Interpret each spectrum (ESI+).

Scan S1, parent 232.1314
{"mz_values": [232.135,205.103,204.101,203.094,192.104,189.074,188.070,187.109,187.022,178.018,175.097,175.016,164.017,161.904,161.077,160.074,150.026,148.113,144.079,131.062,130.012,109.069], "intensity_values": [9.7,7.3,17.5,46.9,7.7,18.5,100.0,8.1,8.0,7.4,12.6,7.5,7.9,7.0,12.5,32.3,8.5,7.1,12.2,8.9,7.4,8.6], "ion": ["","","C12H14NO2+ (loss of C2H4)","","","","C11H10NO2+ (loss of C3H8)","","","","","","","","","","","C10H14N+ (loss of C4H4O2)","","","",""]}
Call: Composition C14H18NO2+; not identified further. RT = 430 s.
Possible structures for C14H17NO2 [M+H]+ (probability): 11% 7-Diethylamino-4-methylcoumarin, CCN(CC)c1ccc2c(C)cc(=O)oc2c1; 89% something else

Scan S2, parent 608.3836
{"mz_values": [592.359,591.356,309.187,265.163,227.100,221.137,215.094,213.084,187.142,187.105,177.111,175.093,169.096,167.083,159.089,147.108,133.086,131.075,129.100,120.081,110.071,102.054], "intensity_values": [20.8,27.7,13.5,12.7,10.8,21.7,12.2,23.1,12.6,15.2,59.0,20.3,13.3,13.3,16.2,10.7,100.0,10.5,12.1,13.2,12.7,10.7], "ion": ["","C26H55O14+ (loss of NH3)","C21H25O2+","C12H25O6+","","C10H21O5+","","","","","C8H17O4+","","","","","","C6H13O3+","","","","",""]}
Call: Composition C26H58NO14+; not identified further. Likely class: Organooxygen compounds. RT = 235 s

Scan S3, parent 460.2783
{"mz_values": [460.276,451.203,444.294,442.277,430.315,419.244,418.239,417.235,399.225,368.230,290.282,283.130,266.280,252.917,216.984,176.991,167.085,145.995,136.928,120.965,100.076,95.085], "intensity_values": [13.6,7.8,6.4,6.2,6.6,6.9,18.8,100.0,19.4,6.1,20.7,6.4,8.9,6.2,6.4,45.3,7.2,13.2,9.3,9.3,6.0,6.4], "ion": ["precursor","","","","","","","C19H39NaO6P+ (loss of C2H5N)","C19H37NaO5P+ (loss of C2H7NO)","C18H36NNaO3P+ (loss of C3H8O3)","C18H37NNa+ (loss of C3H7O6P)","C11H24O6P+ (loss of C10H20NNa)","","","","C3H7NaO5P+","C13H11+","","","","C5H10NO+","C7H11+"]}
Call: Composition C21H44NNaO6P+; not identified further. Likely class: Glycerophospholipids. RT = 532 s

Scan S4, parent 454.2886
{"mz_values": [315.276,314.273,313.270,283.279,282.276,257.246,239.233,173.018,155.008,98.983], "intensity_values": [2.7,20.9,100.0,4.4,16.9,2.8,3.3,2.4,5.1,2.4], "ion": ["","","","","","C16H33O2+ (loss of C5H12NO5P)","","","",""]}
Call: LPE 16:0, C21H44NO7P, [M+H]+ (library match). Belongs to lysophosphatidylethanolamine. RT = 517 s

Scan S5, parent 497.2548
{"mz_values": [497.254,480.246,479.243,453.200,409.174,391.177,321.118,277.095,269.107,262.100,251.076,247.106,233.069,229.153,228.168,217.078,155.081,130.084,129.101,120.079,115.055,110.073], "intensity_values": [100.0,10.1,83.3,15.4,14.3,11.5,10.6,10.9,11.5,11.5,11.1,10.7,17.3,17.8,11.0,10.4,16.4,10.4,22.4,23.1,10.3,12.2], "ion": ["precursor","","C23H28FN10O+ (loss of H2O)","","","","C15H13N8O+ (loss of C8H17FN2O)","","","C13H13FN3O2+","","","","","","C12H10FN2O+","C7H11N2O2+","","","","",""]}
Call: C23H30FN10O2+ fits the precursor and fragments; [M+H]+ of C23H29FN10O2. Structure not assigned. RT = 200 s

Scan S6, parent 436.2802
{"mz_values": [436.279,414.020,362.242,337.206,283.284,282.278,265.269,264.266,239.805,216.987,189.017,184.072,177.050,175.918,155.012,149.019,144.003,142.077,109.102,98.983,98.096,54.895], "intensity_values": [10.2,8.9,12.4,18.6,11.1,44.7,29.4,100.0,8.9,9.3,11.6,9.9,8.6,9.7,28.8,12.8,9.0,10.1,23.4,9.4,15.2,9.5], "ion": ["precursor","","","","","C18H36NO+ (loss of C3H7O5P)","","C18H34N+ (loss of C3H9O6P)","","","","C5H15NO4P+","","","","","","","C8H13+","H4O4P+","C6H12N+",""]}
Call: Composition C21H43NO6P+; not identified further. RT = 507 s

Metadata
Organism or sample type: Homo sapiens
MS platform: maXis
Material: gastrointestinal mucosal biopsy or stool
Method: aqueous extract, maXis
Title: Human dataset
MassIVE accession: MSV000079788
